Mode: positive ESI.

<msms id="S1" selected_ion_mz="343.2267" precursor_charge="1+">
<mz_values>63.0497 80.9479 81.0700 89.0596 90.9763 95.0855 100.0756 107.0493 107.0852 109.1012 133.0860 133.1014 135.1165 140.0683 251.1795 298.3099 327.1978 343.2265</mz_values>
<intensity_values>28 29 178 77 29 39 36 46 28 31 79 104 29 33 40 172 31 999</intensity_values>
<ion>"" "" "C6H9+" "" "" "C7H11+" "" "C7H7O+" "C8H11+" "C8H13+" "" "C10H13+" "C10H15+" "" "C19H23+ (loss of C3H8O3)" "" "" "C22H31O3+ precursor"</ion>
</msms>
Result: Ion formula C22H31O3+; adduct and structure open. It comes off at 5.2 min.

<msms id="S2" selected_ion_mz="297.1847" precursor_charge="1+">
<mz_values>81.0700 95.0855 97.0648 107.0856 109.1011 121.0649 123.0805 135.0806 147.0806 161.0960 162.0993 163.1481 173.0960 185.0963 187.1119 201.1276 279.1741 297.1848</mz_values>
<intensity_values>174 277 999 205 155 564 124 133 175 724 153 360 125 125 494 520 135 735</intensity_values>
<ion>"C6H9+" "C7H11+" "C6H9O+" "C8H11+ (loss of C12H14O2)" "C8H13+ (loss of C12H12O2)" "C8H9O+ (loss of C12H16O)" "C8H11O+ (loss of C12H14O)" "C9H11O+ (loss of C11H14O)" "C10H11O+ (loss of C10H14O)" "C11H13O+ (loss of C9H12O)" "" "C12H19+ (loss of C8H6O2)" "C12H13O+ (loss of C8H12O)" "C13H13O+ (loss of C7H12O)" "C13H15O+ (loss of C7H10O)" "C14H17O+ (loss of C6H8O)" "C20H23O+ (loss of H2O)" "C20H25O2+ precursor"</ion>
</msms>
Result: Ion formula C20H25O2+; adduct and structure open. It comes off at 4.5 min.

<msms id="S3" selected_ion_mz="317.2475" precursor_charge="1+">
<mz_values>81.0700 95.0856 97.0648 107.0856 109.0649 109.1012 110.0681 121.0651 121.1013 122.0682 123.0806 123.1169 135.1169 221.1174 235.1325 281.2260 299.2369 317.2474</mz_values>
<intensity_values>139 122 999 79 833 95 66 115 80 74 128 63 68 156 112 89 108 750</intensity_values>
<ion>"C6H9+" "C7H11+" "C6H9O+" "C8H11+" "C7H9O+" "C8H13+" "" "C8H9O+ (loss of C13H24O)" "C9H13+ (loss of C12H20O2)" "" "C8H11O+ (loss of C13H22O)" "C9H15+ (loss of C12H18O2)" "C10H15+ (loss of C11H18O2)" "" "" "C21H29+ (loss of 2 H2O)" "C21H31O+ (loss of H2O)" "C21H33O2+ precursor"</ion>
</msms>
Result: Ion formula C21H33O2+; adduct and structure open. Class: Steroids and steroid derivatives. It comes off at 4.8 min.

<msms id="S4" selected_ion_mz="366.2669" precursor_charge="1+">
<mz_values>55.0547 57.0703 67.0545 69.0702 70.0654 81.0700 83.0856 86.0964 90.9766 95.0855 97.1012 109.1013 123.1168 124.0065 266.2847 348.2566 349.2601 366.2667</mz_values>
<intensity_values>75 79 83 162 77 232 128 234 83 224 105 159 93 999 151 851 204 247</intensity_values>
<ion>"C4H7+" "C4H9+" "C5H7+" "C5H9+" "C4H8N+" "C6H9+" "C6H11+" "C5H12N+" "" "C7H11+" "C7H13+" "C8H13+" "C9H15+" "C2H6NO3S+" "C18H36N+ (loss of H4O4S)" "C18H38NO3S+ (loss of H2O)" "" "C18H40NO4S+ precursor"</ion>
</msms>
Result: C18H40NO4S+; most likely C18H39NO4S as [M+H]+. No structure assigned. Class: Organic sulfonic acids and derivatives. It comes off at 5.2 min.
Ranked candidates for C18H39NO4S [M+H]+: 49% 2-amino-3-hydroxy-octadecane-1-sulfonate, CCCCCCCCCCCCCCCC(O)C(N)CS(=O)(=O)O | 51% something else

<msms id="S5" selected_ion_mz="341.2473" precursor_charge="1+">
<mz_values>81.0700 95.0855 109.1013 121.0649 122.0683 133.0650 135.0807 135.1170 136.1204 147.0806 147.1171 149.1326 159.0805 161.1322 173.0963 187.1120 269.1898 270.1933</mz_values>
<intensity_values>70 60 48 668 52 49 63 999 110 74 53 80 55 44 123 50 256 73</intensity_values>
<ion>"C6H9+" "C7H11+" "C8H13+" "C8H9O+" "" "C9H9O+" "C9H11O+" "C10H15+" "" "C10H11O+ (loss of C13H22O)" "C11H15+ (loss of C12H18O2)" "C11H17+ (loss of C12H16O2)" "C11H11O+ (loss of C12H22O)" "C12H17+ (loss of C11H16O2)" "C12H13O+ (loss of C11H20O)" "C13H15O+ (loss of C10H18O)" "C19H25O+ (loss of C4H8O)" ""</ion>
</msms>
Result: Ion formula C23H33O2+; adduct and structure open. Class: Steroids and steroid derivatives. It comes off at 5.3 min.

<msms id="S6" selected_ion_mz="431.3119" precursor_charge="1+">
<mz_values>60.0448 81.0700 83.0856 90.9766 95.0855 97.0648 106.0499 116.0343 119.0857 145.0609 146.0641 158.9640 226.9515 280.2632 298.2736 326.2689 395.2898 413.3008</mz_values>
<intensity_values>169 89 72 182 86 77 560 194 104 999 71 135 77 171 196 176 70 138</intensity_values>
<ion>"C2H6NO+" "C6H9+" "C6H11+" "" "C7H11+" "C6H9O+" "C3H8NO3+" "C4H6NO3+" "C9H11+" "C5H9N2O3+" "" "" "" "C18H34NO+ (loss of C4H9NO5)" "C18H36NO2+ (loss of C4H7NO4)" "C19H36NO3+ (loss of C3H7NO3)" "C22H39N2O4+ (loss of 2 H2O)" "C22H41N2O5+ (loss of H2O)"</ion>
</msms>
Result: C22H43N2O6+; most likely C22H42N2O6 as [M+H]+. No structure assigned. Class: Carboxylic acids and derivatives. It comes off at 5.3 min.
Ranked candidates for C22H42N2O6 [M+H]+: 30% N-3-hydroxy-13-methyl-hexadecanoyl glycyl-serine, CC(C)CCCCCCCCCCCC(O)CC(=O)NCC(=O)NC(CO)C(=O)O | 3% CCCCCCCCCCCCCCC(O)CC(=O)NCC(=O)NC(CO)C(=O)O (in silico) | 3% CCCC(C)CCCCCCCCCC(O)CC(=O)NCC(=O)NC(CO)C(=O)O | 64% something else

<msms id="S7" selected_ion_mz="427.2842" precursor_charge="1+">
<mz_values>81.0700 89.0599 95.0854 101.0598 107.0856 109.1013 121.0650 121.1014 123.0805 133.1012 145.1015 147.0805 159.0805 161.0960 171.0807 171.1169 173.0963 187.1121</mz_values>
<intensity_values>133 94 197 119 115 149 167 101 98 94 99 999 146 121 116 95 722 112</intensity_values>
<ion>"C6H9+" "" "C7H11+" "C5H9O2+" "C8H11+" "C8H13+" "C8H9O+" "C9H13+" "C8H11O+" "C10H13+" "C11H13+" "C10H11O+" "C11H11O+" "C11H13O+" "C12H11O+" "C13H15+" "C12H13O+" "C13H15O+"</ion>
</msms>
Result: Tentative composition C27H39O4+. It comes off at 4.5 min.

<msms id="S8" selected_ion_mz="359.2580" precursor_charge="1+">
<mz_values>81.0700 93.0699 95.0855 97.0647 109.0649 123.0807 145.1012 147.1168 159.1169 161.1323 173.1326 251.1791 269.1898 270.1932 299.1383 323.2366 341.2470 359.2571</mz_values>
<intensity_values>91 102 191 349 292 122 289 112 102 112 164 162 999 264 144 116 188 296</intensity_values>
<ion>"C6H9+" "C7H9+" "C7H11+" "C6H9O+" "C7H9O+" "C8H11O+" "C11H13+" "C11H15+" "C12H15+" "C12H17+ (loss of C11H18O3)" "C13H17+ (loss of C10H18O3)" "" "C19H25O+ (loss of C4H10O2)" "" "" "C23H31O+ (loss of 2 H2O)" "C23H33O2+ (loss of H2O)" "C23H35O3+ precursor"</ion>
</msms>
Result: Ion formula C23H35O3+; adduct and structure open. Class: Steroids and steroid derivatives. It comes off at 4.6 min.

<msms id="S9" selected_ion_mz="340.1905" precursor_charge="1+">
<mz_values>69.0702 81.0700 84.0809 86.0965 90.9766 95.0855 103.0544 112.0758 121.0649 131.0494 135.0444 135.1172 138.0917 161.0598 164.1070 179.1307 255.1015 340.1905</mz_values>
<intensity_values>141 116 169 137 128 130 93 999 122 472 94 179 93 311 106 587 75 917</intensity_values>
<ion>"C5H9+" "C6H9+" "C5H10N+" "C5H12N+" "" "C7H11+" "C8H7+" "C6H10NO+" "C8H9O+" "C9H7O+" "C8H7O2+" "C10H15+" "C8H12NO+" "C10H9O2+ (loss of C11H17NO)" "C10H14NO+ (loss of C11H12O2)" "C11H17NO+•" "C16H15O3+ (loss of C5H11N)" "C21H26NO3+ precursor"</ion>
</msms>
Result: Ion formula C21H26NO3+; adduct and structure open. Class: Benzodioxoles. It comes off at 5.4 min.

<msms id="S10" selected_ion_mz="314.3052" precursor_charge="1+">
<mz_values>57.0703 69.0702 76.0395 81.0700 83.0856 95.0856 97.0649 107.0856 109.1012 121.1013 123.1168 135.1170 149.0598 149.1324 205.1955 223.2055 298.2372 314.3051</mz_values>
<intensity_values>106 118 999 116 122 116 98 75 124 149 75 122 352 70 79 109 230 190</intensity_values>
<ion>"C4H9+" "C5H9+" "C2H6NO2+" "C6H9+" "C6H11+" "C7H11+" "C6H9O+" "C8H11+" "C8H13+" "C9H13+ (loss of C10H27NO2)" "C9H15+ (loss of C10H25NO2)" "C10H15+ (loss of C9H25NO2)" "" "C11H17+ (loss of C8H23NO2)" "" "" "" "C19H40NO2+ precursor"</ion>
</msms>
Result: C19H40NO2+; most likely C19H39NO2 as [M+H]+. No structure assigned. Class: Carboxylic acids and derivatives. It comes off at 5.2 min.

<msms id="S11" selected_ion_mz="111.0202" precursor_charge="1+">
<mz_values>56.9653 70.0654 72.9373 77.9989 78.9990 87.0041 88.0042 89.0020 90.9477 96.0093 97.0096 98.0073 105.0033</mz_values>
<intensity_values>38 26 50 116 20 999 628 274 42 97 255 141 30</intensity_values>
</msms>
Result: No annotation. It comes off at 5.6 min.

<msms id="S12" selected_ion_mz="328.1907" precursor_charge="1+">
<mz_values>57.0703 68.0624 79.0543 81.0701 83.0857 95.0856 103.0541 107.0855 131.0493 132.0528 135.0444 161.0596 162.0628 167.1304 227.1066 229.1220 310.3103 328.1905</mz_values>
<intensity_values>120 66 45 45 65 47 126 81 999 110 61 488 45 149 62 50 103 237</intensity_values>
<ion>"C4H9+" "" "C6H7+" "C6H9+" "C6H11+" "C7H11+" "C8H7+" "C8H11+" "C9H7O+ (loss of C11H19NO2)" "" "C8H7O2+ (loss of C12H19NO)" "C10H9O2+ (loss of C10H17NO)" "" "" "C15H15O2+ (loss of C5H11NO)" "C15H17O2+ (loss of C5H9NO)" "" "C20H26NO3+ precursor"</ion>
</msms>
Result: Ion formula C20H26NO3+; adduct and structure open. Class: Benzodioxoles. It comes off at 5.2 min.

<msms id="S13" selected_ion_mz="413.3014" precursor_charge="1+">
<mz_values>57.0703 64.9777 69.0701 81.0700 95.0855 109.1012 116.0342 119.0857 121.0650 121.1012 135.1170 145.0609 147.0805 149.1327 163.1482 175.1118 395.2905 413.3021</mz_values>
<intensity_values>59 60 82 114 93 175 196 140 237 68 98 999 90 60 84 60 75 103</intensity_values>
<ion>"C4H9+" "" "C5H9+" "C6H9+" "C7H11+" "C8H13+" "C4H6NO3+" "C9H11+" "C8H9O+" "C9H13+" "C10H15+" "C5H9N2O3+" "C10H11O+" "C11H17+" "C12H19+" "C12H15O+" "C22H39N2O4+ (loss of H2O)" "C22H41N2O5+ precursor"</ion>
</msms>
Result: C22H41N2O5+ fits the precursor and fragments; [M+H]+ of C22H40N2O5. Structure not assigned. It comes off at 5.4 min.

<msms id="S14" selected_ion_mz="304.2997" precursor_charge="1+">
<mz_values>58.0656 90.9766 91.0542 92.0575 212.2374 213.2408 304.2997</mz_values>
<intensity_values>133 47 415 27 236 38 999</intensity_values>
<ion>"C3H8N+" "" "C7H7+" "" "C14H30N+ (loss of C7H8)" "" "C21H38N+ precursor"</ion>
</msms>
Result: Ion formula C21H38N+; adduct and structure open. Class: Benzene and substituted derivatives. It comes off at 5.0 min.

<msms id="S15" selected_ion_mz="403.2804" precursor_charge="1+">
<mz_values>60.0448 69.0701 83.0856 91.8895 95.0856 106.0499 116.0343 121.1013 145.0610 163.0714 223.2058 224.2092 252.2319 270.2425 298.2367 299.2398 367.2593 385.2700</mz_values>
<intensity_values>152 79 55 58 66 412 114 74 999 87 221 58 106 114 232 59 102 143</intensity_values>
<ion>"C2H6NO+" "C5H9+" "C6H11+" "" "C7H11+" "C3H8NO3+" "C4H6NO3+" "C9H13+" "C5H9N2O3+" "C5H11N2O4+" "C15H27O+ (loss of C5H12N2O5)" "" "C16H30NO+ (loss of C4H9NO5)" "C16H32NO2+ (loss of C4H7NO4)" "" "" "C20H35N2O4+ (loss of 2 H2O)" "C20H37N2O5+ (loss of H2O)"</ion>
</msms>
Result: C20H39N2O6+; most likely C20H38N2O6 as [M+H]+. No structure assigned. Class: Carboxylic acids and derivatives. It comes off at 4.9 min.
Ranked candidates for C20H38N2O6 [M+H]+: 12% CC(C)CCCCCCCCCC(O)CC(=O)NCC(=O)NC(CO)C(=O)O (in silico) | 6% CCCCCCCCCCCCC(O)CC(=O)NCC(=O)NC(CO)C(=O)O (in silico) | 82% something else

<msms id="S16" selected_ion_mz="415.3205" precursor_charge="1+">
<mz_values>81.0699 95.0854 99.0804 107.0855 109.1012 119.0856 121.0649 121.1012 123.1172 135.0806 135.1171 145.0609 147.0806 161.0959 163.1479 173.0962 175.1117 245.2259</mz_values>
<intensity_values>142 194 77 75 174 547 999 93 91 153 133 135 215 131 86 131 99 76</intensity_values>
<ion>"C6H9+" "C7H11+" "C6H11O+" "C8H11+" "C8H13+" "C9H11+" "C8H9O+" "C9H13+" "C9H15+" "C9H11O+" "C10H15+" "" "C10H11O+" "C11H13O+" "C12H19+" "C12H13O+" "C12H15O+" "C18H29+ (loss of C9H14O3)"</ion>
</msms>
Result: Ion formula C27H43O3+; adduct and structure open. It comes off at 5.2 min.

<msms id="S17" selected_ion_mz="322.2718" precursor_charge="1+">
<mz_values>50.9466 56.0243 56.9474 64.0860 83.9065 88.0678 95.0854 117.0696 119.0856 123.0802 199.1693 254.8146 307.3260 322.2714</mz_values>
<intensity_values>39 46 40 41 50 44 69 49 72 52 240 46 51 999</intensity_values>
<ion>"" "" "" "" "" "" "C7H11+" "" "C9H11+" "C8H11O+ (loss of C10H26NNaO)" "C12H23O2+ (loss of C6H14NNa)" "" "" "C18H37NNaO2+ precursor"</ion>
</msms>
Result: Ion formula C18H37NNaO2+; adduct and structure open. This ion alone may not settle the call. It comes off at 4.9 min.

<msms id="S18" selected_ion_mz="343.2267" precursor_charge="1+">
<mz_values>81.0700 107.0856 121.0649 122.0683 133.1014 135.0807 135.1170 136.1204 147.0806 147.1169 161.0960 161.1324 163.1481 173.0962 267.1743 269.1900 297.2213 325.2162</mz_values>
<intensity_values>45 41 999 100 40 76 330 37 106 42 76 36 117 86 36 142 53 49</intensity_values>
<ion>"C6H9+" "C8H11+" "C8H9O+" "" "C10H13+" "C9H11O+" "C10H15+" "" "C10H11O+ (loss of C12H20O2)" "C11H15+ (loss of C11H16O3)" "C11H13O+ (loss of C11H18O2)" "" "C12H19+ (loss of C10H12O3)" "C12H13O+ (loss of C10H18O2)" "" "C19H25O+ (loss of C3H6O2)" "C21H29O+ (loss of CH2O2)" "C22H29O2+ (loss of H2O)"</ion>
</msms>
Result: C22H31O3+; most likely C22H30O3 as [M+H]+. No structure assigned. Class: Steroids and steroid derivatives. It comes off at 4.6 min.
Ranked candidates for C22H30O3 [M+H]+: 34% 3-oxo-23,24-bisnorchola-1,4-dien-22-oate, CC(C(=O)O)C1CCC2C3CCC4=CC(=O)C=CC4(C)C3CCC12C | 66% something else

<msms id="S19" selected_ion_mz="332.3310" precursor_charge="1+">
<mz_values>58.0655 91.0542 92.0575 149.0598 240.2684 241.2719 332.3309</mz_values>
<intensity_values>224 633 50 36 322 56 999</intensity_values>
<ion>"C3H8N+" "C7H7+" "" "" "C16H34N+ (loss of C7H8)" "" "C23H42N+ precursor"</ion>
</msms>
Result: Ion formula C23H42N+; adduct and structure open. Class: Benzene and substituted derivatives. It comes off at 5.4 min.

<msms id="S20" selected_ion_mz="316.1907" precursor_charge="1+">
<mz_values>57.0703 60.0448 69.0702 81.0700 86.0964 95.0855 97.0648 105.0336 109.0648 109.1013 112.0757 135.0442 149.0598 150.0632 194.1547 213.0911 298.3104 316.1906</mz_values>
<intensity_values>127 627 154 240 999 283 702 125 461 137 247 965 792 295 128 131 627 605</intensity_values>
<ion>"C4H9+" "C2H6NO+" "C5H9+" "C6H9+" "C5H12N+" "C7H11+" "C6H9O+" "C7H5O+" "C7H9O+" "C8H13+" "C6H10NO+" "C8H7O2+ (loss of C11H19NO)" "C9H9O2+ (loss of C10H17NO)" "" "C12H20NO+ (loss of C7H6O2)" "C14H13O2+ (loss of C5H13NO)" "" "C19H26NO3+ precursor"</ion>
</msms>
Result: C19H26NO3+; most likely C19H25NO3 as [M+H]+. No structure assigned. Class: Benzodioxoles. It comes off at 5.1 min.
Ranked candidates for C19H25NO3 [M+H]+: 18% piperettine, O=C(CCCCC=Cc1ccc2c(c1)OCO2)N1CCCCC1 | 82% something else

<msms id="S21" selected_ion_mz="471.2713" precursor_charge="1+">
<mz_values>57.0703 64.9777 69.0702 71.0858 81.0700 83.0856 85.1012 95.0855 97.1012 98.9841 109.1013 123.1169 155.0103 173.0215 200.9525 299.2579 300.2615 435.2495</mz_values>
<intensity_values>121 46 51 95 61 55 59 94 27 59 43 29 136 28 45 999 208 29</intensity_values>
<ion>"C4H9+" "" "C5H9+" "C5H11+" "C6H9+" "C6H11+" "C6H13+" "C7H11+" "" "H4O4P+" "C8H13+" "" "C3H8O5P+" "" "" "C18H35O3+ (loss of C3H9O6P)" "" ""</ion>
</msms>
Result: [M+H]+ of LPG 15:0, C21H43O9P. It comes off at 5.3 min.

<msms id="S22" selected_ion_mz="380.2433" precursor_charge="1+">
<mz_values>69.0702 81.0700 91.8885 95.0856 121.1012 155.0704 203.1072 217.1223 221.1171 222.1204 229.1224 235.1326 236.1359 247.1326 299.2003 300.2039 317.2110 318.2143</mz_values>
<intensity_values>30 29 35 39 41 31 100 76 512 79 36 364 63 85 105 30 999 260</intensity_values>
<ion>"C5H9+" "" "" "C7H11+" "" "" "C13H15O2+ (loss of C8H19NO3)" "C14H17O2+ (loss of C7H17NO3)" "C13H17O3+ (loss of C8H17NO2)" "" "" "C14H19O3+ (loss of C7H15NO2)" "" "C15H19O3+ (loss of C6H15NO2)" "" "" "C20H29O3+ (loss of CH5NO2)" ""</ion>
</msms>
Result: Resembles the [M+NH4]+ spectrum of methyl (4aR)-5,6-dihydroxy-1,1-dimethyl-7-propan-2-yl-2,3,4,9,10,10a-hexahydrophenanthrene-4a-carboxylate (COC(=O)C12CCCC(C)(C)C1CCc1cc(C(C)C)c(O)c(O)c12, m/z 364.2482); the precursor differs by +O. So [M+NH4]+ of C21H30O5. Treat the relationship as a lead only. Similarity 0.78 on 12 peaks. It comes off at 4.8 min.

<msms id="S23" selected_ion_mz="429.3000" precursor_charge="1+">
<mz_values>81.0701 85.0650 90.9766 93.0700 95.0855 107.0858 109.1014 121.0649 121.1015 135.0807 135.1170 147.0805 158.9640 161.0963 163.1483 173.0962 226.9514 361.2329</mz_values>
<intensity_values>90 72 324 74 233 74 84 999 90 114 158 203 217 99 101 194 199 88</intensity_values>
<ion>"C6H9+" "C5H9O+" "" "C7H9+" "C7H11+" "C8H11+" "C8H13+" "C8H9O+" "C9H13+" "C9H11O+" "C10H15+" "C10H11O+" "" "C11H13O+" "C12H19+" "C12H13O+" "" ""</ion>
</msms>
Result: C27H41O4+; most likely C27H40O4 as [M+H]+. No structure assigned. Class: Steroids and steroid derivatives. It comes off at 5.1 min.
Ranked candidates for C27H40O4 [M+H]+: 44% CC(CCC(O)C(C)C(=O)O)C1CCC2C3CCC4=CC(=O)C=CC4(C)C3CCC12C | 4% CC(CCC(O)C(C)C1CCC2C3CCC4=CC(=O)C=CC4(C)C3CCC12C)C(=O)O (in silico) | 52% something else

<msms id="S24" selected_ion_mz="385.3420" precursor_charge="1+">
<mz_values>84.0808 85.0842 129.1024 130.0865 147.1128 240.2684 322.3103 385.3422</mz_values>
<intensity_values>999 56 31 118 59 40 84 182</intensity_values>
<ion>"C5H10N+" "" "" "C6H12NO2+" "C6H15N2O2+" "C16H34N+ (loss of C6H11NO3)" "C21H40NO+ (loss of CH5NO2)" "C22H45N2O3+ precursor"</ion>
</msms>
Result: C22H45N2O3+; most likely C22H44N2O3 as [M+H]+. No structure assigned. Class: Carboxylic acids and derivatives. It comes off at 5.1 min.
Ranked candidates for C22H44N2O3 [M+H]+: 18% 2-amino-6-(hexadecanoylamino)hexanoic acid, CCCCCCCCCCCCCCCC(=O)NCCCCC(N)C(=O)O | 12% Lys-C16:0, CCCCCCCCCCCCCCCC(=O)NC(CCCCN)C(=O)O | 70% something else

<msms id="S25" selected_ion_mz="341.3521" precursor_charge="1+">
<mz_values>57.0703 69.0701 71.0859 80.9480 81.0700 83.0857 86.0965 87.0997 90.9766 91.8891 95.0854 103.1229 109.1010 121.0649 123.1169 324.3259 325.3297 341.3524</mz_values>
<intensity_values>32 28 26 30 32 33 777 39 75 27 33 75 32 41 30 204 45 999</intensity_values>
<ion>"C4H9+" "" "" "" "C6H9+" "C6H11+" "C5H12N+" "" "" "" "C7H11+" "C5H15N2+" "C8H13+" "" "" "C21H42NO+ (loss of NH3)" "" "C21H45N2O+ precursor"</ion>
</msms>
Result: C21H45N2O+; most likely C21H44N2O as [M+H]+. No structure assigned. Class: Fatty Acyls. It comes off at 5.1 min.
Ranked candidates for C21H44N2O [M+H]+: 11% N-(5-aminopentyl)hexadecanamide, CCCCCCCCCCCCCCCC(=O)NCCCCCN (in silico) | 89% something else

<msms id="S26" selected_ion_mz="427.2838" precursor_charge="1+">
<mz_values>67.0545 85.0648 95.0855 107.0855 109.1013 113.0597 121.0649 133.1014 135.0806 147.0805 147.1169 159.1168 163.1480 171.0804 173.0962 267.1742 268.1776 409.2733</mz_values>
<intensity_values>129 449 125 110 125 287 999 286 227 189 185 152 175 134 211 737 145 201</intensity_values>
<ion>"C5H7+" "C5H9O+" "C7H11+" "C8H11+" "C8H13+" "C6H9O2+" "C8H9O+" "C10H13+" "C9H11O+" "C10H11O+" "C11H15+" "C12H15+" "C12H19+" "C12H11O+" "C12H13O+" "C19H23O+ (loss of C8H16O3)" "" "C27H37O3+ (loss of H2O)"</ion>
</msms>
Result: C27H39O4+; most likely C27H38O4 as [M+H]+. No structure assigned. Class: Steroids and steroid derivatives. It comes off at 5.2 min.

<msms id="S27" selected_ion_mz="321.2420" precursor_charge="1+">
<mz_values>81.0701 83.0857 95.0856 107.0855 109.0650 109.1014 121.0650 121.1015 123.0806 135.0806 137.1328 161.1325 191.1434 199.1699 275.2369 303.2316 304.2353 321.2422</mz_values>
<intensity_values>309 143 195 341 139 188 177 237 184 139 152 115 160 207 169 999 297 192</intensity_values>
<ion>"C6H9+" "C6H11+" "C7H11+" "C8H11+" "C7H9O+" "C8H13+" "C8H9O+" "C9H13+" "C8H11O+ (loss of C12H22O2)" "C9H11O+ (loss of C11H22O2)" "C10H17+ (loss of C10H16O3)" "C12H17+ (loss of C8H16O3)" "C13H19O+ (loss of C7H14O2)" "C12H23O2+ (loss of C8H10O)" "C19H31O+ (loss of CH2O2)" "C20H31O2+ (loss of H2O)" "" "C20H33O3+ precursor"</ion>
</msms>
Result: Ion formula C20H33O3+; adduct and structure open. It comes off at 4.6 min.

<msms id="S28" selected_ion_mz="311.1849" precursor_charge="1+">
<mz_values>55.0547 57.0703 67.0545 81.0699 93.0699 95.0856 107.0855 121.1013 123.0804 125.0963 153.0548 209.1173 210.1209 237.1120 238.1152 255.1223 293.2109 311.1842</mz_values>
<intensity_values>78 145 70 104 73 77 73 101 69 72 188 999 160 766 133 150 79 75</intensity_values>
<ion>"C4H7+" "C4H9+" "C5H7+" "C6H9+" "C7H9+" "C7H11+" "C8H11+" "C9H13+ (loss of C8H14O5)" "C8H11O+ (loss of C9H16O4)" "C8H13O+ (loss of C9H14O4)" "C8H9O3+ (loss of C9H18O2)" "C12H17O3+ (loss of C5H10O2)" "" "C13H17O4+ (loss of C4H10O)" "" "C13H19O5+ (loss of C4H8)" "" "C17H27O5+ precursor"</ion>
</msms>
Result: Tentative composition C17H27O5+. It comes off at 4.5 min.

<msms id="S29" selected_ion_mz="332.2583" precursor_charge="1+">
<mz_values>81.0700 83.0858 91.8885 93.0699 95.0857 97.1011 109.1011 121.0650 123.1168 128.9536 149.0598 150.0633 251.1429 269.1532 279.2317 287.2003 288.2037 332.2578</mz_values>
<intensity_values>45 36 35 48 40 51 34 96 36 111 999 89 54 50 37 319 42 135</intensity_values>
<ion>"C6H9+" "" "" "C7H9+" "" "C7H13+" "" "C8H9O+" "" "" "C9H9O2+ (loss of C12H25N)" "" "" "" "" "C19H27O2+ (loss of C2H7N)" "" "C21H34NO2+ precursor"</ion>
</msms>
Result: Ion formula C21H34NO2+; adduct and structure open. It comes off at 5.2 min.

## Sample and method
Organism or sample type: Homo sapiens
Acquired on: Q Exactive
Preparation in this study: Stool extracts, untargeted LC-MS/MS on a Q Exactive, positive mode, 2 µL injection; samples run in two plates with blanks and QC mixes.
This injection: clinical group: schizophrenia; material: stool; method: positive mode, Q Exactive
Title: Schizophrenia and aging study
Tags: Metabolomics, Stool, LC/MS
